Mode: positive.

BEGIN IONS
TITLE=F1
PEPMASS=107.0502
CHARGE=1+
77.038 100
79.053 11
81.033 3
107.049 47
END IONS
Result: Composition C7H7O+; not identified further. (p = 1.00). Retention time: 11.5 min.
Assigned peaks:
m/z 107.049 C7H7O+ (precursor)
m/z 77.038 C6H5+ (CH2O lost)

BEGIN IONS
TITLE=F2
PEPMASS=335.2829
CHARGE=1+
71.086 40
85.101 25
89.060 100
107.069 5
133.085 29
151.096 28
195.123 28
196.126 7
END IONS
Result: Ion C18H39O5+, likely [M+H]+ of C18H38O5; structure open. Likely class: Organooxygen compounds. (p = 0.97). Retention time: 9.8 min.
Candidates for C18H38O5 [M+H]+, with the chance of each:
2-[2-[2-(2-decoxyethoxy)ethoxy]ethoxy]ethanol, CCCCCCCCCCOCCOCCOCCOCCO: 0.26
2-[2-[2-[2-(8-methylnonoxy)ethoxy]ethoxy]ethoxy]ethanol, CC(C)CCCCCCCOCCOCCOCCOCCO: 0.04
2-[2-[2-[2-(3-methylnonoxy)ethoxy]ethoxy]ethoxy]ethanol, CCCCCCC(C)CCOCCOCCOCCOCCO: 0.03
none of these: 0.67
Assigned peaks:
m/z 195.123 C8H19O5+
m/z 151.096 C6H15O4+
m/z 85.101 C6H13+
m/z 71.086 C5H11+

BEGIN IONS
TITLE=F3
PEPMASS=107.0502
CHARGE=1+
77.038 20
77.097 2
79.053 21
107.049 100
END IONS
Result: Composition C7H7O+; not identified further. Possibly formed in the source. (p = 0.97). Retention time: 11.0 min.
Assigned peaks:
m/z 107.049 C7H7O+ (precursor)
m/z 79.053 C6H7+ (CO lost)
m/z 77.038 C6H5+ (CH2O lost)

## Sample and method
Acquired on: 6560 Q-TOF LC/MS
Study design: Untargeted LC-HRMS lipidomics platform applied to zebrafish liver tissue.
This injection: run type: pooled QC
Project: Lipidomics of zebrafish liver tissues
Repository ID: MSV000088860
